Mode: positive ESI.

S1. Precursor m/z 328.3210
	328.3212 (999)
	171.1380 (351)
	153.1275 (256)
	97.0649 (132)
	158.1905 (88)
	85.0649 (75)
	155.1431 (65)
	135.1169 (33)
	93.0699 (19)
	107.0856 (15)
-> Ion formula probably C20H42NO2+. (p = 0.88). Elutes at 7.9 min.
Annotated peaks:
  328.3212 = C20H42NO2+ (precursor)
  171.1380 = C10H19O2+
  158.1905 = C10H24N+
  155.1431 = C10H19O+
  153.1275 = C10H17O+
  135.1169 = C10H15+
  107.0856 = C8H11+
  97.0649 = C6H9O+
  93.0699 = C7H9+
  85.0649 = C5H9O+

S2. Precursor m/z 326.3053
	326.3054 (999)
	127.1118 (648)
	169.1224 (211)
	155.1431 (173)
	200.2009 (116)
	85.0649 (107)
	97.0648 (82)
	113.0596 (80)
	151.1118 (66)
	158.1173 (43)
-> Ion formula C20H40NO2+; adduct and structure open. (p = 1.00). Elutes at 8.2 min.
Annotated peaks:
  326.3054 = C20H40NO2+ (precursor)
  200.2009 = C12H26NO+
  169.1224 = C10H17O2+
  158.1173 = C8H16NO2+
  155.1431 = C10H19O+
  151.1118 = C10H15O+
  127.1118 = C8H15O+
  113.0596 = C6H9O2+
  97.0648 = C6H9O+
  85.0649 = C5H9O+

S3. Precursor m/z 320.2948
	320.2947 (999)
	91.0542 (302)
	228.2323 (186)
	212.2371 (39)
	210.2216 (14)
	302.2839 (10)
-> Ion formula C21H38NO+; adduct and structure open. (p = 1.00). Elutes at 8.0 min.
Annotated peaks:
  320.2947 = C21H38NO+ (precursor)
  228.2323 = C14H30NO+
  212.2371 = C14H30N+
  210.2216 = C14H28N+
  91.0542 = C7H7+
Structure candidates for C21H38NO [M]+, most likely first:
  benzyl-(2-hydroxydodecyl)-dimethylazanium, CCCCCCCCCCC(O)C[N+](C)(C)Cc1ccccc1 (0.18)
  benzyl-(12-hydroxydodecyl)-dimethylazanium, C[N+](C)(CCCCCCCCCCCCO)Cc1ccccc1 (0.12)
  benzyl-(11-hydroxydodecyl)-dimethylazanium, CC(O)CCCCCCCCCC[N+](C)(C)Cc1ccccc1 (0.05)
  other (0.65)

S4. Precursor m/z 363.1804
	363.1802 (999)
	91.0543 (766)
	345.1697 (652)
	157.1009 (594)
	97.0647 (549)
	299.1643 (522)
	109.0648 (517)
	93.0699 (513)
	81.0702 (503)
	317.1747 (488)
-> C20H27O6+; most likely C20H26O6 as [M+H]+. No structure assigned. (p = 0.83). Elutes at 7.5 min.
Annotated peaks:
  363.1802 = C20H27O6+ (precursor)
  345.1697 = C20H25O5+
  317.1747 = C19H25O4+
  299.1643 = C19H23O3+
  157.1009 = C12H13+
  109.0648 = C7H9O+
  97.0647 = C6H9O+
  93.0699 = C7H9+
  91.0543 = C7H7+
  81.0702 = C6H9+

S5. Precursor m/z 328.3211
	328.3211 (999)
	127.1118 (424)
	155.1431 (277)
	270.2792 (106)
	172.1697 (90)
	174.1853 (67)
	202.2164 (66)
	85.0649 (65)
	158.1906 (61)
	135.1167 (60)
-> Ion formula C20H42NO2+; adduct and structure open. (p = 0.94). Elutes at 7.5 min.
Annotated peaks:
  328.3211 = C20H42NO2+ (precursor)
  270.2792 = C17H36NO+
  202.2164 = C12H28NO+
  174.1853 = C10H24NO+
  172.1697 = C10H22NO+
  158.1906 = C10H24N+
  155.1431 = C10H19O+
  135.1167 = C10H15+
  127.1118 = C8H15O+
  85.0649 = C5H9O+

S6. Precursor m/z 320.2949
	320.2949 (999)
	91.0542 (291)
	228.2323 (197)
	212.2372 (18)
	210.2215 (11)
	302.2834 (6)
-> Ion formula C21H38NO+; adduct and structure open. (p = 1.00). Elutes at 7.8 min.
Annotated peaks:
  320.2949 = C21H38NO+ (precursor)
  228.2323 = C14H30NO+
  212.2372 = C14H30N+
  91.0542 = C7H7+
Structure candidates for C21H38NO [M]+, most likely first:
  benzyl-(2-hydroxydodecyl)-dimethylazanium, CCCCCCCCCCC(O)C[N+](C)(C)Cc1ccccc1 (0.18)
  benzyl-(12-hydroxydodecyl)-dimethylazanium, C[N+](C)(CCCCCCCCCCCCO)Cc1ccccc1 (0.12)
  benzyl-(11-hydroxydodecyl)-dimethylazanium, CC(O)CCCCCCCCCC[N+](C)(C)Cc1ccccc1 (0.05)
  other (0.65)

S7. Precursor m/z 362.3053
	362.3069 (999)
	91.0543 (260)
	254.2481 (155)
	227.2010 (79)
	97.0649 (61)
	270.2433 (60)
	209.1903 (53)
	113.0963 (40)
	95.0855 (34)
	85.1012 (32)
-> Ion formula C23H40NO2+; adduct and structure open. (p = 1.00). Elutes at 8.0 min.
Annotated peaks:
  362.3069 = C23H40NO2+ (precursor)
  270.2433 = C16H32NO2+
  254.2481 = C16H32NO+
  227.2010 = C14H27O2+
  209.1903 = C14H25O+
  113.0963 = C7H13O+
  97.0649 = C6H9O+
  95.0855 = C7H11+
  91.0543 = C7H7+
  85.1012 = C6H13+

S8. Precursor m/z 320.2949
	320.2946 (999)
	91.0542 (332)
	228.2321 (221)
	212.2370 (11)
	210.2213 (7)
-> Ion formula C21H38NO+; adduct and structure open. (p = 1.00). Elutes at 7.7 min.
Annotated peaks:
  320.2946 = C21H38NO+ (precursor)
  228.2321 = C14H30NO+
  91.0542 = C7H7+
Structure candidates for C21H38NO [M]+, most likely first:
  benzyl-(2-hydroxydodecyl)-dimethylazanium, CCCCCCCCCCC(O)C[N+](C)(C)Cc1ccccc1 (0.18)
  benzyl-(12-hydroxydodecyl)-dimethylazanium, C[N+](C)(CCCCCCCCCCCCO)Cc1ccccc1 (0.12)
  benzyl-(11-hydroxydodecyl)-dimethylazanium, CC(O)CCCCCCCCCC[N+](C)(C)Cc1ccccc1 (0.05)
  other (0.65)

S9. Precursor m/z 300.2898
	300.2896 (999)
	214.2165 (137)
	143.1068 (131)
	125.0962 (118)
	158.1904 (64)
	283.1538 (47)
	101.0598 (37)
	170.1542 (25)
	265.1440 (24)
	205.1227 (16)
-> Ion formula C18H38NO2+; adduct and structure open. (p = 0.92). Elutes at 7.6 min.
Annotated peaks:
  300.2896 = C18H38NO2+ (precursor)
  214.2165 = C13H28NO+
  170.1542 = C10H20NO+
  158.1904 = C10H24N+
  143.1068 = C8H15O2+
  125.0962 = C8H13O+
  101.0598 = C5H9O2+
Structure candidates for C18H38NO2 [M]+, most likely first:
  CCCCCCCC[N+](C)(C)CCCCCCCC(=O)O (in silico) (0.12)
  other (0.88)

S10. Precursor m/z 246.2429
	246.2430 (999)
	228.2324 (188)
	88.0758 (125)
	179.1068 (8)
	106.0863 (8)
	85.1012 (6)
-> Ion formula C14H32NO2+; adduct and structure open. (p = 1.00). Elutes at 7.5 min.
Annotated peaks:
  246.2430 = C14H32NO2+ (precursor)
  228.2324 = C14H30NO+
  106.0863 = C4H12NO2+
  88.0758 = C4H10NO+
Structure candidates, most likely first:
  Myristic acid, CCCCCCCCCCCCCC(=O)O as [M+NH4]+ (0.26)
  CCCCCCCCCCOCC(O)CNC as [M+H]+ (in silico) (0.04)
  other (0.70)

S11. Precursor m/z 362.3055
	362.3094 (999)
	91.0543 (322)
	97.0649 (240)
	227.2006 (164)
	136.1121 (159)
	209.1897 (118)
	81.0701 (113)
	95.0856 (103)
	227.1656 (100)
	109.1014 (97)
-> No confident match or formula. Elutes at 7.5 min.

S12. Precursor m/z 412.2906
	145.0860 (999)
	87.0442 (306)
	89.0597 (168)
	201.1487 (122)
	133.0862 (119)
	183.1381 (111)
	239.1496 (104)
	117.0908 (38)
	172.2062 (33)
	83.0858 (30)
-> C19H42NO8+; most likely C19H38O8 as [M+NH4]+. No structure assigned. (p = 0.90). Elutes at 7.7 min.
Annotated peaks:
  239.1496 = C10H23O6+
  201.1487 = C11H21O3+
  183.1381 = C11H19O2+
  145.0860 = C7H13O3+
  133.0862 = C6H13O3+
  89.0597 = C4H9O2+
  87.0442 = C4H7O2+

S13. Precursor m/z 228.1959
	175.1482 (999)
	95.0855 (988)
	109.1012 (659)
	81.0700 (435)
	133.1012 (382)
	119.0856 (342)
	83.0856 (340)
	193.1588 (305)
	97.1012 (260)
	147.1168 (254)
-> Ion formula C13H26NO2+; adduct and structure open. (p = 1.00). Elutes at 8.1 min.
Annotated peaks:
  193.1588 = C13H21O+
  175.1482 = C13H19+
  147.1168 = C11H15+
  133.1012 = C10H13+
  119.0856 = C9H11+
  109.1012 = C8H13+
  97.1012 = C7H13+
  95.0855 = C7H11+
  83.0856 = C6H11+
  81.0700 = C6H9+

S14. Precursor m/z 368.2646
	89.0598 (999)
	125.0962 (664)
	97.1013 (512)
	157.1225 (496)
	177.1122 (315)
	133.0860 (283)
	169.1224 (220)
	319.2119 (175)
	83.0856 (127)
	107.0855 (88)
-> C17H38NO7+; most likely C17H34O7 as [M+NH4]+. No structure assigned. (p = 0.96). Elutes at 7.6 min.
Annotated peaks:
  319.2119 = C16H31O6+
  177.1122 = C8H17O4+
  169.1224 = C10H17O2+
  157.1225 = C9H17O2+
  133.0860 = C6H13O3+
  125.0962 = C8H13O+
  107.0855 = C8H11+
  97.1013 = C7H13+
  89.0598 = C4H9O2+
  83.0856 = C6H11+

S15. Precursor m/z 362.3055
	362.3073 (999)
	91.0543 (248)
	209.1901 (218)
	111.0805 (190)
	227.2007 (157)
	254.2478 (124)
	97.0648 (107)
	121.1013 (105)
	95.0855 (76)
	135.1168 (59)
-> Ion formula C23H40NO2+; adduct and structure open. (p = 1.00). Elutes at 8.1 min.
Annotated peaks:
  362.3073 = C23H40NO2+ (precursor)
  254.2478 = C16H32NO+
  227.2007 = C14H27O2+
  209.1901 = C14H25O+
  135.1168 = C10H15+
  121.1013 = C9H13+
  111.0805 = C7H11O+
  97.0648 = C6H9O+
  95.0855 = C7H11+
  91.0543 = C7H7+

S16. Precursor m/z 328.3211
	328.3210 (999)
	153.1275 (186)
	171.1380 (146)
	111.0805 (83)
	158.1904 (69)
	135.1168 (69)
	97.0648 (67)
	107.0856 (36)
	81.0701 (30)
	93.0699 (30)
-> Ion formula probably C20H42NO2+. (p = 0.75). Elutes at 7.6 min.
Annotated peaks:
  328.3210 = C20H42NO2+ (precursor)
  171.1380 = C10H19O2+
  158.1904 = C10H24N+
  153.1275 = C10H17O+
  135.1168 = C10H15+
  111.0805 = C7H11O+
  107.0856 = C8H11+
  97.0648 = C6H9O+
  93.0699 = C7H9+
  81.0701 = C6H9+

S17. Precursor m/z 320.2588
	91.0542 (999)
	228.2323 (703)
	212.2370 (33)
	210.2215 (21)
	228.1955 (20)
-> C20H34NO2+; most likely C20H34NO2 as [M]+. No structure assigned. (p = 0.73). Elutes at 7.7 min.
Annotated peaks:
  228.2323 = C14H30NO+
  91.0542 = C7H7+
Structure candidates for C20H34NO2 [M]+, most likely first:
  C[N+](C)(CCCCCCCCCCC(=O)O)Cc1ccccc1 (in silico) (0.20)
  other (0.80)

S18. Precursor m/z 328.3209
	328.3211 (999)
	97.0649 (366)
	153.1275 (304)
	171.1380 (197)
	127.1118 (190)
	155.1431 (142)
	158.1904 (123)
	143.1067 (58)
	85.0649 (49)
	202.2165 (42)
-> Ion formula C20H42NO2+; adduct and structure open. (p = 0.94). Elutes at 8.2 min.
Annotated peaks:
  328.3211 = C20H42NO2+ (precursor)
  202.2165 = C12H28NO+
  171.1380 = C10H19O2+
  158.1904 = C10H24N+
  155.1431 = C10H19O+
  153.1275 = C10H17O+
  143.1067 = C8H15O2+
  127.1118 = C8H15O+
  97.0649 = C6H9O+
  85.0649 = C5H9O+

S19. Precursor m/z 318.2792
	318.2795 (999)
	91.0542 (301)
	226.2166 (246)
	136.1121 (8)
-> C21H36NO+; most likely C21H36NO as [M]+. No structure assigned. (p = 0.92). Elutes at 8.3 min.
Annotated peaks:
  318.2795 = C21H36NO+ (precursor)
  226.2166 = C14H28NO+
  91.0542 = C7H7+
Structure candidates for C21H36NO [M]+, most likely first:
  CC(=O)CCCCCCCCCC[N+](C)(C)Cc1ccccc1 (in silico) (0.23)
  other (0.77)

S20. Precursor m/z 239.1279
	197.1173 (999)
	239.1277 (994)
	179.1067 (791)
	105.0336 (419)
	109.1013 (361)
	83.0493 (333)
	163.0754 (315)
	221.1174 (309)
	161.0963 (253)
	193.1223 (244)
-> C13H19O4+; most likely C13H18O4 as [M+H]+. No structure assigned. (p = 0.97). Elutes at 7.6 min.
Annotated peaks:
  239.1277 = C13H19O4+ (precursor)
  221.1174 = C13H17O3+
  197.1173 = C11H17O3+
  193.1223 = C12H17O2+
  179.1067 = C11H15O2+
  163.0754 = C10H11O2+
  161.0963 = C11H13O+
  109.1013 = C8H13+
  105.0336 = C7H5O+
  83.0493 = C5H7O+

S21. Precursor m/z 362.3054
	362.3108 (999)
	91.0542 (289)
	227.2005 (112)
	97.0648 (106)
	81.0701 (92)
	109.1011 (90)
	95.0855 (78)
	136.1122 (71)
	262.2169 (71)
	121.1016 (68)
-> No annotation. Elutes at 7.9 min.

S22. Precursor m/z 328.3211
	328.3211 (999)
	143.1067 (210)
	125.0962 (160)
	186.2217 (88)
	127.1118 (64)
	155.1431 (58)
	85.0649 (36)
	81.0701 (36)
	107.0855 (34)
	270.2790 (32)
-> Ion formula C20H42NO2+; adduct and structure open. (p = 0.99). Elutes at 8.3 min.
Annotated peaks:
  328.3211 = C20H42NO2+ (precursor)
  270.2790 = C17H36NO+
  186.2217 = C12H28N+
  155.1431 = C10H19O+
  143.1067 = C8H15O2+
  127.1118 = C8H15O+
  125.0962 = C8H13O+
  107.0855 = C8H11+
  85.0649 = C5H9O+
  81.0701 = C6H9+

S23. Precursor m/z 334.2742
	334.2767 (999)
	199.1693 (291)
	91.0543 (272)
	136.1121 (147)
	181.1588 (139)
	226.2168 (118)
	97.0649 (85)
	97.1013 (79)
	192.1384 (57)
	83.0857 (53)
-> No confident match or formula. Elutes at 8.1 min.

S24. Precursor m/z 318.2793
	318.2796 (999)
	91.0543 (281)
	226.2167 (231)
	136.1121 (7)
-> C21H36NO+; most likely C21H36NO as [M]+. No structure assigned. (p = 0.92). Elutes at 8.1 min.
Annotated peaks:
  318.2796 = C21H36NO+ (precursor)
  226.2167 = C14H28NO+
  91.0543 = C7H7+
Structure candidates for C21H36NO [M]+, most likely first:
  CC(=O)CCCCCCCCCC[N+](C)(C)Cc1ccccc1 (in silico) (0.23)
  other (0.77)

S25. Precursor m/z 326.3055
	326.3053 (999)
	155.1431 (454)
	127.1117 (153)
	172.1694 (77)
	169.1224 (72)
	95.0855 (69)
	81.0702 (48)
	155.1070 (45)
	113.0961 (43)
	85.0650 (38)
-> Ion formula C20H40NO2+; adduct and structure open. (p = 1.00). Elutes at 8.3 min.
Annotated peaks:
  326.3053 = C20H40NO2+ (precursor)
  172.1694 = C10H22NO+
  169.1224 = C10H17O2+
  155.1431 = C10H19O+
  155.1070 = C9H15O2+
  127.1117 = C8H15O+
  113.0961 = C7H13O+
  95.0855 = C7H11+
  85.0650 = C5H9O+
  81.0702 = C6H9+

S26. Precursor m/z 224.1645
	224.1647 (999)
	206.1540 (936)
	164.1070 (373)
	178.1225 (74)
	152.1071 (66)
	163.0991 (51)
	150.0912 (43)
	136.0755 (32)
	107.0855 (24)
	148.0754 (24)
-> C13H22NO2+; most likely C13H21NO2 as [M+H]+. No structure assigned. (p = 0.86). Elutes at 8.0 min.
Annotated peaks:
  224.1647 = C13H22NO2+ (precursor)
  206.1540 = C13H20NO+
  178.1225 = C11H16NO+
  164.1070 = C10H14NO+
  152.1071 = C9H14NO+
  150.0912 = C9H12NO+

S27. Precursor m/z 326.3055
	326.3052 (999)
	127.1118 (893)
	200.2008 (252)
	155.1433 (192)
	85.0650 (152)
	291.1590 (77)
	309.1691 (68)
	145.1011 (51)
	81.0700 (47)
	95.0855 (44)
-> Ion formula C20H40NO2+; adduct and structure open. (p = 1.00). Elutes at 7.5 min.
Annotated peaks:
  326.3052 = C20H40NO2+ (precursor)
  200.2008 = C12H26NO+
  155.1433 = C10H19O+
  145.1011 = C11H13+
  127.1118 = C8H15O+
  95.0855 = C7H11+
  85.0650 = C5H9O+
  81.0700 = C6H9+

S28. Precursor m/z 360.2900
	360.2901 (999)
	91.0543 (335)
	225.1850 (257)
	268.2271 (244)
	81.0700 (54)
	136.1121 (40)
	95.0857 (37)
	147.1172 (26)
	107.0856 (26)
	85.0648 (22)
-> C23H38NO2+; most likely C23H38NO2 as [M]+. No structure assigned. (p = 0.76). Elutes at 7.7 min.
Annotated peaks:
  360.2901 = C23H38NO2+ (precursor)
  268.2271 = C16H30NO2+
  225.1850 = C14H25O2+
  147.1172 = C11H15+
  136.1121 = C9H14N+
  107.0856 = C8H11+
  95.0857 = C7H11+
  91.0543 = C7H7+
  85.0648 = C5H9O+
  81.0700 = C6H9+

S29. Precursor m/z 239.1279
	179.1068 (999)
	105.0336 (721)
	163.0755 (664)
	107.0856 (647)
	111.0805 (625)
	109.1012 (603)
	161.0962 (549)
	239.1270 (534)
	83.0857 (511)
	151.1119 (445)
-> C13H19O4+; most likely C13H18O4 as [M+H]+. No structure assigned. (p = 0.97). Elutes at 7.5 min.
Annotated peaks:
  239.1270 = C13H19O4+ (precursor)
  179.1068 = C11H15O2+
  163.0755 = C10H11O2+
  161.0962 = C11H13O+
  151.1119 = C10H15O+
  111.0805 = C7H11O+
  109.1012 = C8H13+
  107.0856 = C8H11+
  105.0336 = C7H5O+
  83.0857 = C6H11+

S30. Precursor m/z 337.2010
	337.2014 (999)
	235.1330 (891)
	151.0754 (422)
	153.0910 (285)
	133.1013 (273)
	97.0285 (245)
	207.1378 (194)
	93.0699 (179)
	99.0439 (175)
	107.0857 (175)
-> Ion formula C19H29O5+; adduct and structure open. (p = 1.00). Elutes at 7.8 min.
Annotated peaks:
  337.2014 = C19H29O5+ (precursor)
  235.1330 = C14H19O3+
  207.1378 = C13H19O2+
  153.0910 = C9H13O2+
  151.0754 = C9H11O2+
  133.1013 = C10H13+
  107.0857 = C8H11+
  99.0439 = C5H7O2+
  97.0285 = C5H5O2+
  93.0699 = C7H9+

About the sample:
Source given for the study: environmental samples
Acquired on: Q Exactive
Study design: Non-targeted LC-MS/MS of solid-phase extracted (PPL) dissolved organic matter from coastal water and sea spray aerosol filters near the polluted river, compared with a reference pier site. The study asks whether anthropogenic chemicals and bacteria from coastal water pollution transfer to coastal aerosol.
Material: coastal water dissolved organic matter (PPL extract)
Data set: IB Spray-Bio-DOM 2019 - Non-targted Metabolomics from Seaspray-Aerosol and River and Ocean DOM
